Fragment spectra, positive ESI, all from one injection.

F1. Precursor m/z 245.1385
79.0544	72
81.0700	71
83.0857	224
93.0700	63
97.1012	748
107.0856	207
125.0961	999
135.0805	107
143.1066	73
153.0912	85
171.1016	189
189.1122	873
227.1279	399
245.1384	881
The ion is C12H21O5+. Estimated probability 0.99. Eluted at 5.0 min.
Fragment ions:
  m/z 79.0544 C6H7+
  m/z 81.0700 C6H9+
  m/z 83.0857 C6H11+
  m/z 93.0700 C7H9+
  m/z 97.1012 C7H13+
  m/z 107.0856 C8H11+
  m/z 125.0961 C8H13O+
  m/z 135.0805 C9H11O+
  m/z 143.1066 C8H15O2+
  m/z 153.0912 C9H13O2+
  m/z 171.1016 C9H15O3+
  m/z 189.1122 C9H17O4+
  m/z 227.1279 C12H19O4+
  m/z 245.1384 C12H21O5+ precursor

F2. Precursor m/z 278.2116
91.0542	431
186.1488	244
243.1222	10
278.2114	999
C17H28NO2+; most likely C17H27NO2 as [M+H]+. No structure assigned. Likely class: Benzene and substituted derivatives. Estimated probability 0.92. Eluted at 5.0 min.
Fragment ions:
  m/z 91.0542 C7H7+
  m/z 186.1488 C10H20NO2+
  m/z 278.2114 C17H28NO2+ precursor
Possible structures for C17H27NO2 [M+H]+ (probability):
  1-(3,5-dimethylpiperidin-1-yl)-3-phenylmethoxypropan-2-ol, CC1CC(C)CN(CC(O)COCc2ccccc2)C1: 37%
  other: 63%

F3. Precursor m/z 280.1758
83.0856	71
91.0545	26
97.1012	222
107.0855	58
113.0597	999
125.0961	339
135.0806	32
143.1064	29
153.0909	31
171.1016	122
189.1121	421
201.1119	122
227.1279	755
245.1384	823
C12H26NO6+; most likely C12H22O6 as [M+NH4]+. No structure assigned. Estimated probability 0.98. Eluted at 5.0 min.
Fragment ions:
  m/z 83.0856 C6H11+
  m/z 97.1012 C7H13+
  m/z 107.0855 C8H11+
  m/z 113.0597 C6H9O2+
  m/z 125.0961 C8H13O+
  m/z 171.1016 C9H15O3+
  m/z 189.1121 C9H17O4+
  m/z 201.1119 C10H17O4+
  m/z 227.1279 C12H19O4+
  m/z 245.1384 C12H21O5+

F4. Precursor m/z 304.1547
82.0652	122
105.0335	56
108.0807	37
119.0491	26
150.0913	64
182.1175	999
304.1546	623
Cocaine, C17H21NO4, [M+H]+, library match (level 2). SMILES COC(=O)C1C(OC(=O)c2ccccc2)CC2CCC1N2C. Eluted at 5.1 min.
Fragment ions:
  m/z 82.0652 C5H8N+
  m/z 105.0335 C7H5O+ benzoyl
  m/z 108.0807 C7H10N+
  m/z 119.0491 C8H7O+
  m/z 150.0913 C9H12NO+
  m/z 182.1175 C10H16NO2+
  m/z 304.1546 C17H22NO4+ precursor

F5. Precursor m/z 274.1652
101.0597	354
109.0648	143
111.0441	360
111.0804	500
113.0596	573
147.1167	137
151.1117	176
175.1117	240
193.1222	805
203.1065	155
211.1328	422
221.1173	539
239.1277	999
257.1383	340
C13H24NO5+; most likely C13H20O5 as [M+NH4]+. No structure assigned. Estimated probability 0.99. Eluted at 5.1 min.
Fragment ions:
  m/z 101.0597 C5H9O2+
  m/z 109.0648 C7H9O+
  m/z 111.0441 C6H7O2+
  m/z 111.0804 C7H11O+
  m/z 113.0596 C6H9O2+
  m/z 147.1167 C11H15+
  m/z 151.1117 C10H15O+
  m/z 175.1117 C12H15O+
  m/z 193.1222 C12H17O2+
  m/z 203.1065 C13H15O2+
  m/z 211.1328 C12H19O3+
  m/z 221.1173 C13H17O3+
  m/z 239.1277 C13H19O4+
  m/z 257.1383 C13H21O5+
Possible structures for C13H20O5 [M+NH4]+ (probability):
  CC1CC(C)(C2OC(=O)C(C)C(O)C2C)OC1=O: 37%
  CC(=O)C1(C)CC2(O)CC(C)(C(C)=O)OC2(C)O1: 8%
  other: 55%

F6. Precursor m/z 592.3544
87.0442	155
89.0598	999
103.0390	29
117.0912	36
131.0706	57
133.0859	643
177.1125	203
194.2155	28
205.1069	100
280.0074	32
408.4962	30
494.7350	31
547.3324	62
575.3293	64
C25H54NO14+; most likely C25H50O14 as [M+NH4]+. No structure assigned. Likely class: Carboxylic acids and derivatives. Estimated probability 0.85. Eluted at 5.1 min.
Fragment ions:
  m/z 87.0442 C4H7O2+
  m/z 89.0598 C4H9O2+
  m/z 131.0706 C6H11O3+
  m/z 133.0859 C6H13O3+
  m/z 177.1125 C8H17O4+
  m/z 205.1069 C9H17O5+
  m/z 547.3324 C24H51O13+
  m/z 575.3293 C25H51O14+
Possible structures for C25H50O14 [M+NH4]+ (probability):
  O=C(O)CCOCCOCCOCCOCCOCCOCCOCCOCCOCCOCCOCCO: 13%
  O=COCCOCCOCCOCCOCCOCCOCCOCCOCCOCCOCCOCCO (in silico): 12%
  COC(=O)COCCOCCOCCOCCOCCOCCOCCOCCOCCOCCOCCO: 9%
  other: 66%

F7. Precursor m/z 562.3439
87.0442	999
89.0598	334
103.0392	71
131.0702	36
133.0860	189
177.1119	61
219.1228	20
C24H52NO13+; most likely C24H48O13 as [M+NH4]+. No structure assigned. Likely class: Organooxygen compounds. Estimated probability 0.99. Eluted at 5.1 min.
Fragment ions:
  m/z 87.0442 C4H7O2+
  m/z 89.0598 C4H9O2+
  m/z 103.0392 C4H7O3+
  m/z 133.0860 C6H13O3+
  m/z 177.1119 C8H17O4+
Possible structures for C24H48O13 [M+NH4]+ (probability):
  CC(=O)OCCOCCOCCOCCOCCOCCOCCOCCOCCOCCOCCO (in silico): 22%
  other: 78%

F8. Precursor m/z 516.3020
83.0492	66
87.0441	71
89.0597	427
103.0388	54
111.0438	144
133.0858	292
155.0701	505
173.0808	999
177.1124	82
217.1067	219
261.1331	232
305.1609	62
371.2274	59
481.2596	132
C22H46NO12+; most likely C22H42O12 as [M+NH4]+. No structure assigned. Estimated probability 0.96. Eluted at 5.2 min.
Fragment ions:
  m/z 83.0492 C5H7O+
  m/z 87.0441 C4H7O2+
  m/z 89.0597 C4H9O2+
  m/z 103.0388 C4H7O3+
  m/z 111.0438 C6H7O2+
  m/z 133.0858 C6H13O3+
  m/z 155.0701 C8H11O3+
  m/z 173.0808 C8H13O4+
  m/z 177.1124 C8H17O4+
  m/z 217.1067 C10H17O5+
  m/z 261.1331 C12H21O6+
  m/z 371.2274 C16H35O9+
Possible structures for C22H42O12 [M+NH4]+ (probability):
  O=C(O)CCCCC(=O)OCCOCCOCCOCCOCCOCCOCCOCCO: 30%
  other: 70%

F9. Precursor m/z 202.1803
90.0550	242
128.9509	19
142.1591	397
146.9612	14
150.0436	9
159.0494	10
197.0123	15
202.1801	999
C11H24NO2+; most likely C11H23NO2 as [M+H]+. No structure assigned. Estimated probability 0.98. Eluted at 5.2 min.
Fragment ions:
  m/z 90.0550 C3H8NO2+
  m/z 142.1591 C9H20N+
  m/z 202.1801 C11H24NO2+ precursor

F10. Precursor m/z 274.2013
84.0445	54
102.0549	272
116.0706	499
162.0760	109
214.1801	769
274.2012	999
The ion is C14H28NO4+. Likely class: Carboxylic acids and derivatives. Estimated probability 1.00. Eluted at 5.2 min.
Fragment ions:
  m/z 84.0445 C4H6NO+
  m/z 102.0549 C4H8NO2+
  m/z 116.0706 C5H10NO2+
  m/z 162.0760 C6H12NO4+
  m/z 214.1801 C12H24NO2+
  m/z 274.2012 C14H28NO4+ precursor

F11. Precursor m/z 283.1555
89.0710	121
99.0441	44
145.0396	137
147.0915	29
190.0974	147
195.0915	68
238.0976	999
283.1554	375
C16H19N4O+; most likely C16H18N4O as [M+H]+. No structure assigned. Likely class: Benzene and substituted derivatives. Estimated probability 0.89. Eluted at 5.2 min.
Fragment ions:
  m/z 89.0710 C3H9N2O+
  m/z 145.0396 C8H5N2O+
  m/z 190.0974 C10H12N3O+
  m/z 195.0915 C13H11N2+
  m/z 238.0976 C14H12N3O+
  m/z 283.1554 C16H19N4O+ precursor
Possible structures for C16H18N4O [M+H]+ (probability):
  CN(C)C(=O)NC(=Nc1ccccc1)Nc1ccccc1 (in silico): 19%
  other: 81%

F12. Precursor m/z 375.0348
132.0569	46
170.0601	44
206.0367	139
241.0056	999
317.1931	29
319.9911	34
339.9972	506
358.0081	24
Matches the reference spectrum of Florfenicol. Formula C12H14Cl2FNO4S, ion [M+NH4]+, structure CS(=O)(=O)c1ccc(C(O)C(CF)NC(=O)C(Cl)Cl)cc1. Eluted at 5.3 min.
Fragment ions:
  m/z 132.0569 C6H11ClN+
  m/z 170.0601 C11H8NO+
  m/z 206.0367 C11H9ClNO+
  m/z 241.0056 C11H9Cl2NO+•
  m/z 319.9911 C9H13Cl2FNO4S+
  m/z 339.9972 C12H13Cl2FNO3S+
  m/z 358.0081 C12H15Cl2FNO4S+

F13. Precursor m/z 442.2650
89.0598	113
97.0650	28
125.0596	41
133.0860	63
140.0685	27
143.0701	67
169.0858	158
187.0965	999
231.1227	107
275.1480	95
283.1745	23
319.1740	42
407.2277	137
C19H40NO10+; most likely C19H36O10 as [M+NH4]+. No structure assigned. Estimated probability 0.97. Eluted at 5.3 min.
Fragment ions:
  m/z 89.0598 C4H9O2+
  m/z 125.0596 C7H9O2+
  m/z 133.0860 C6H13O3+
  m/z 143.0701 C7H11O3+
  m/z 169.0858 C9H13O3+
  m/z 187.0965 C9H15O4+
  m/z 231.1227 C11H19O5+
  m/z 407.2277 C19H35O9+
Possible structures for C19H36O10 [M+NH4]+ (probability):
  O=C(O)CCCCCC(=O)OCCOCCOCCOCCOCCOCCO (in silico): 16%
  other: 84%

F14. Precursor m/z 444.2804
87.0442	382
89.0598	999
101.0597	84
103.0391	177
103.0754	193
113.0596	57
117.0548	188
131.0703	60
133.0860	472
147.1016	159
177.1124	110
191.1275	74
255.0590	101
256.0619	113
C19H42NO10+; most likely C19H38O10 as [M+NH4]+. No structure assigned. Estimated probability 0.97. Eluted at 5.3 min.
Fragment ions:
  m/z 87.0442 C4H7O2+
  m/z 89.0598 C4H9O2+
  m/z 101.0597 C5H9O2+
  m/z 103.0391 C4H7O3+
  m/z 103.0754 C5H11O2+
  m/z 113.0596 C6H9O2+
  m/z 117.0548 C5H9O3+
  m/z 131.0703 C6H11O3+
  m/z 133.0860 C6H13O3+
  m/z 147.1016 C7H15O3+
  m/z 177.1124 C8H17O4+
  m/z 191.1275 C9H19O4+
Possible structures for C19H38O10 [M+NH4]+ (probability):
  COCCOCCOCCOCCOCCOCCOCCOCCC(=O)OC: 32%
  other: 68%

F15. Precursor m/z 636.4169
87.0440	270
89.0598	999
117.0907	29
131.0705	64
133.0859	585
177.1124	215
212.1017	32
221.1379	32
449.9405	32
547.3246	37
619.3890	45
C28H62NO14+; most likely C28H58O14 as [M+NH4]+. No structure assigned. Likely class: Organooxygen compounds. Estimated probability 0.93. Eluted at 5.4 min.
Fragment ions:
  m/z 87.0440 C4H7O2+
  m/z 89.0598 C4H9O2+
  m/z 131.0705 C6H11O3+
  m/z 133.0859 C6H13O3+
  m/z 177.1124 C8H17O4+
  m/z 619.3890 C28H59O14+
Possible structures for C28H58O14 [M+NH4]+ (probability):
  CCOCCOCCOCCOCCOCCOCCOCCOCCOCCOCCOCCOCCOCCO: 19%
  OCCOCCOCCOCCOCCOCCOCCCCOCCOCCOCCOCCOCCOCCO (in silico): 13%
  other: 68%

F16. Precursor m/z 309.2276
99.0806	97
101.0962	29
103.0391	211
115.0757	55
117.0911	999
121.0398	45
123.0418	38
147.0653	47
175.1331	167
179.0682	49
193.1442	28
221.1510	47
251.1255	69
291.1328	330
C15H33O6+; most likely C15H32O6 as [M+H]+. No structure assigned. Likely class: Organooxygen compounds. Estimated probability 0.92. Eluted at 5.5 min.
Fragment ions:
  m/z 99.0806 C6H11O+
  m/z 103.0391 C4H7O3+
  m/z 115.0757 C6H11O2+
  m/z 117.0911 C6H13O2+
  m/z 147.0653 C6H11O4+
  m/z 175.1331 C9H19O3+
Possible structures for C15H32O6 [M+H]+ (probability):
  PPG (5), CC(O)COC(C)COC(C)COC(C)COC(C)CO: 19%
  OCCCOCCCOCCCOCCCOCCCO: 10%
  CC(O)COCC(C)OC(C)COCC(C)OC(C)CO: 8%
  CC(O)COC(C)COCC(C)OCC(C)OCC(C)O: 5%
  CC(O)COCC(C)OCC(C)OCC(C)OCC(C)O (in silico): 3%
  other: 55%

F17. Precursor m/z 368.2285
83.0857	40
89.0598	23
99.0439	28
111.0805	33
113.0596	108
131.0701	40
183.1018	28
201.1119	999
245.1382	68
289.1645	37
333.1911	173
C16H34NO8+; most likely C16H30O8 as [M+NH4]+. No structure assigned. Estimated probability 0.98. Eluted at 5.6 min.
Fragment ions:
  m/z 113.0596 C6H9O2+
  m/z 131.0701 C6H11O3+
  m/z 201.1119 C10H17O4+
  m/z 333.1911 C16H29O7+
Possible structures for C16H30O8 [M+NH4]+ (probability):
  O=C(O)CCCCCCC(=O)OCCOCCOCCOCCO: 48%
  O=C(CCCCCCC(=O)OCCOCCO)OCCOCCO (in silico): 5%
  other: 47%

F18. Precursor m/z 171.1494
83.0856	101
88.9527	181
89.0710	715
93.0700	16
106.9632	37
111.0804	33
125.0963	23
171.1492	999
C9H19N2O+; most likely C9H18N2O as [M+H]+. No structure assigned. Estimated probability 0.92. Eluted at 5.6 min.
Fragment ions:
  m/z 83.0856 C6H11+
  m/z 89.0710 C3H9N2O+
  m/z 111.0804 C7H11O+
  m/z 171.1492 C9H19N2O+ precursor
Possible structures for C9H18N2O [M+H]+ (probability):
  2-amino-N-cyclohexylpropanamide, CC(N)C(=O)NC1CCCCC1: 8%
  2-(methylamino)-N-(1-methylcyclopentyl)acetamide, CNCC(=O)NC1(C)CCCC1: 4%
  1-Cyclohexyl-3-ethylurea, CCNC(=O)NC1CCCCC1: 4%
  other: 84%

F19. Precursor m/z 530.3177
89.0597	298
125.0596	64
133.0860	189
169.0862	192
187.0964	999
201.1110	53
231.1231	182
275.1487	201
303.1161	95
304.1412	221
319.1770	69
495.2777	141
C23H48NO12+; most likely C23H44O12 as [M+NH4]+. No structure assigned. Estimated probability 0.96. Eluted at 5.6 min.
Fragment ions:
  m/z 89.0597 C4H9O2+
  m/z 125.0596 C7H9O2+
  m/z 133.0860 C6H13O3+
  m/z 169.0862 C9H13O3+
  m/z 187.0964 C9H15O4+
  m/z 231.1231 C11H19O5+
  m/z 275.1487 C13H23O6+
Possible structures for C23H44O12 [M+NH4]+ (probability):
  O=C(O)CCCCCC(=O)OCCOCCOCCOCCOCCOCCOCCOCCO (in silico): 16%
  other: 84%

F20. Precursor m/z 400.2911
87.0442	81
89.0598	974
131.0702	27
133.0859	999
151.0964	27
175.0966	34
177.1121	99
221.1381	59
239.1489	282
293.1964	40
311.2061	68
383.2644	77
C18H42NO8+; most likely C18H38O8 as [M+NH4]+. No structure assigned. Likely class: Organooxygen compounds. Estimated probability 0.94. Eluted at 5.6 min.
Fragment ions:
  m/z 87.0442 C4H7O2+
  m/z 89.0598 C4H9O2+
  m/z 133.0859 C6H13O3+
  m/z 177.1121 C8H17O4+
  m/z 239.1489 C10H23O6+
  m/z 311.2061 C14H31O7+
  m/z 383.2644 C18H39O8+
Possible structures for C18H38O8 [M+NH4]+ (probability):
  CC(O)COC(C)COC(C)COC(C)COCCOCCOCCO (in silico): 7%
  CC(CO)OCC(C)OCC(C)OCC(C)OCCOCCOCCO (in silico): 6%
  other: 87%

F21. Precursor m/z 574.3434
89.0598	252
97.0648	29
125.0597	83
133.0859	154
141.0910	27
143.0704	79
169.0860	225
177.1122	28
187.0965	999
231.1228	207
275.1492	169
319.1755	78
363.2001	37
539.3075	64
C25H52NO13+; most likely C25H48O13 as [M+NH4]+. No structure assigned. Estimated probability 0.97. Eluted at 5.7 min.
Fragment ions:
  m/z 89.0598 C4H9O2+
  m/z 125.0597 C7H9O2+
  m/z 133.0859 C6H13O3+
  m/z 143.0704 C7H11O3+
  m/z 169.0860 C9H13O3+
  m/z 187.0965 C9H15O4+
  m/z 231.1228 C11H19O5+
  m/z 275.1492 C13H23O6+
  m/z 539.3075 C25H47O12+
Possible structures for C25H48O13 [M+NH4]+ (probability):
  O=C(O)CCCCCC(=O)OCCOCCOCCOCCOCCOCCOCCOCCOCCO (in silico): 19%
  other: 81%

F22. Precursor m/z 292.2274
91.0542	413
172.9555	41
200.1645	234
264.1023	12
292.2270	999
C18H30NO2+; most likely C18H29NO2 as [M+H]+. No structure assigned. Estimated probability 0.91. Eluted at 5.7 min.
Fragment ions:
  m/z 91.0542 C7H7+
  m/z 200.1645 C11H22NO2+
  m/z 292.2270 C18H30NO2+ precursor

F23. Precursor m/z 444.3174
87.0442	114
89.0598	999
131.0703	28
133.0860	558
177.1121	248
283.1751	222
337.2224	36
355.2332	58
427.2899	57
C20H46NO9+; most likely C20H42O9 as [M+NH4]+. No structure assigned. Likely class: Organooxygen compounds. Estimated probability 0.96. Eluted at 5.8 min.
Fragment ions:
  m/z 87.0442 C4H7O2+
  m/z 89.0598 C4H9O2+
  m/z 133.0860 C6H13O3+
  m/z 177.1121 C8H17O4+
  m/z 283.1751 C12H27O7+
  m/z 355.2332 C16H35O8+
  m/z 427.2899 C20H43O9+
Possible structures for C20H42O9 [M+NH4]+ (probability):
  CC(C)(C)OCCOCCOCCOCCOCCOCCOCCOCCO: 36%
  CCC(C)OCCOCCOCCOCCOCCOCCOCCOCCO: 6%
  other: 58%

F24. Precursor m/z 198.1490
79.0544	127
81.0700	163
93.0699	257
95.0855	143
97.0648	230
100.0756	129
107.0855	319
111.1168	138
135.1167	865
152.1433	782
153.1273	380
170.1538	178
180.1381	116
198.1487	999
The ion is C11H20NO2+. Estimated probability 1.00. Eluted at 5.8 min.
Fragment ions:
  m/z 79.0544 C6H7+
  m/z 81.0700 C6H9+
  m/z 93.0699 C7H9+
  m/z 95.0855 C7H11+
  m/z 97.0648 C6H9O+
  m/z 100.0756 C5H10NO+
  m/z 107.0855 C8H11+
  m/z 111.1168 C8H15+
  m/z 135.1167 C10H15+
  m/z 152.1433 C10H18N+
  m/z 153.1273 C10H17O+
  m/z 170.1538 C10H20NO+
  m/z 180.1381 C11H18NO+
  m/z 198.1487 C11H20NO2+ precursor

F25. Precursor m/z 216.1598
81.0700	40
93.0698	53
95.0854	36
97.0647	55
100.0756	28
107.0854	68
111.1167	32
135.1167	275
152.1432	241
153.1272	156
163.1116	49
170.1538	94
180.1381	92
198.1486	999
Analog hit: a known compound | CCCC(C)CC(CN)CC(=O)O | [M+H]+ | delta +27.9949 | +CO. (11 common, 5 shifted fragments) Ion C11H22NO3+, neutral C11H21NO3. Treat the relationship as a lead only. Eluted at 5.8 min.
Fragment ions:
  m/z 81.0700 C6H9+
  m/z 93.0698 C7H9+
  m/z 95.0854 C7H11+
  m/z 97.0647 C6H9O+
  m/z 100.0756 C5H10NO+
  m/z 107.0854 C8H11+
  m/z 111.1167 C8H15+
  m/z 135.1167 C10H15+
  m/z 152.1432 C10H18N+
  m/z 153.1272 C10H17O+
  m/z 163.1116 C11H15O+
  m/z 170.1538 C10H20NO+
  m/z 180.1381 C11H18NO+
  m/z 198.1486 C11H20NO2+

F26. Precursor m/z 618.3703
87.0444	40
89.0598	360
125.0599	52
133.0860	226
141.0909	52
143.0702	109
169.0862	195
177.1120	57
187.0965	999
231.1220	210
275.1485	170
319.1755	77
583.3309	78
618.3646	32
C27H56NO14+; most likely C27H52O14 as [M+NH4]+. No structure assigned. Estimated probability 0.96. Eluted at 5.8 min.
Fragment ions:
  m/z 89.0598 C4H9O2+
  m/z 125.0599 C7H9O2+
  m/z 133.0860 C6H13O3+
  m/z 141.0909 C8H13O2+
  m/z 143.0702 C7H11O3+
  m/z 169.0862 C9H13O3+
  m/z 177.1120 C8H17O4+
  m/z 187.0965 C9H15O4+
  m/z 231.1220 C11H19O5+
  m/z 275.1485 C13H23O6+
  m/z 319.1755 C15H27O7+
  m/z 583.3309 C27H51O13+
  m/z 618.3646 C27H56NO14+ precursor
Possible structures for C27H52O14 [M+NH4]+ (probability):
  O=C(O)CCCCCC(=O)OCCOCCOCCOCCOCCOCCOCCOCCOCCOCCO (in silico): 16%
  other: 84%

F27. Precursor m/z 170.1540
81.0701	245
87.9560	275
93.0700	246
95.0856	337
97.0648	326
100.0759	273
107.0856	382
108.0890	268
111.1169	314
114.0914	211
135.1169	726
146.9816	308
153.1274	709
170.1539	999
The ion is C10H20NO+. Estimated probability 1.00. Possibly an in-source product of F24. Eluted at 5.9 min.
Fragment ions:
  m/z 81.0701 C6H9+
  m/z 93.0700 C7H9+
  m/z 95.0856 C7H11+
  m/z 97.0648 C6H9O+
  m/z 100.0759 C5H10NO+
  m/z 107.0856 C8H11+
  m/z 111.1169 C8H15+
  m/z 114.0914 C6H12NO+
  m/z 135.1169 C10H15+
  m/z 153.1274 C10H17O+
  m/z 170.1539 C10H20NO+ precursor

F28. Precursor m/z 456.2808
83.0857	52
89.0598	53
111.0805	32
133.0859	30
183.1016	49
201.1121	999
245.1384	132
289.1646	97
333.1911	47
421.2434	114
C20H42NO10+; most likely C20H38O10 as [M+NH4]+. No structure assigned. Estimated probability 0.99. Eluted at 5.9 min.
Fragment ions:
  m/z 83.0857 C6H11+
  m/z 89.0598 C4H9O2+
  m/z 183.1016 C10H15O3+
  m/z 201.1121 C10H17O4+
  m/z 245.1384 C12H21O5+
  m/z 421.2434 C20H37O9+
Possible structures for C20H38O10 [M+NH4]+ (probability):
  O=C(O)CCCCCCC(=O)OCCOCCOCCOCCOCCOCCO (in silico): 18%
  other: 82%

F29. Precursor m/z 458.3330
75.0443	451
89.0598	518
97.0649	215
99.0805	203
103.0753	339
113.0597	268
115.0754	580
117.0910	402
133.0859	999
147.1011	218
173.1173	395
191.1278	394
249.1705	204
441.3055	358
C21H48NO9+; most likely C21H44O9 as [M+NH4]+. No structure assigned. Estimated probability 0.97. Eluted at 5.9 min.
Fragment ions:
  m/z 75.0443 C3H7O2+
  m/z 89.0598 C4H9O2+
  m/z 97.0649 C6H9O+
  m/z 99.0805 C6H11O+
  m/z 103.0753 C5H11O2+
  m/z 113.0597 C6H9O2+
  m/z 115.0754 C6H11O2+
  m/z 117.0910 C6H13O2+
  m/z 133.0859 C6H13O3+
  m/z 147.1011 C7H15O3+
  m/z 173.1173 C9H17O3+
  m/z 191.1278 C9H19O4+
  m/z 249.1705 C12H25O5+
  m/z 441.3055 C21H45O9+

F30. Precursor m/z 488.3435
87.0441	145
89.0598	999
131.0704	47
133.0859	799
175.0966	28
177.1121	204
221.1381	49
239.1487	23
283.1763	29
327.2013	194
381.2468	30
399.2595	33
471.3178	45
Level 3: related to the [M+NH4]+ ion of undecaethylene glycol, OCCOCCOCCOCCOCCOCCOCCOCCOCCOCCOCCO, with -O2 (-31.9898 Da). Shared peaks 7, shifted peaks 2. Formula C22H46O10, [M+NH4]+. Probably two oxygens fewer; the site is not known. The link is tentative. Eluted at 6.0 min.
Fragment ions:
  m/z 87.0441 C4H7O2+
  m/z 89.0598 C4H9O2+
  m/z 131.0704 C6H11O3+
  m/z 133.0859 C6H13O3+
  m/z 175.0966 C8H15O4+
  m/z 177.1121 C8H17O4+
  m/z 221.1381 C10H21O5+
  m/z 239.1487 C10H23O6+
  m/z 471.3178 C22H47O10+

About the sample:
Acquired on: Q Exactive
Run type: blank
Study: DOM - Patagonia Fjord
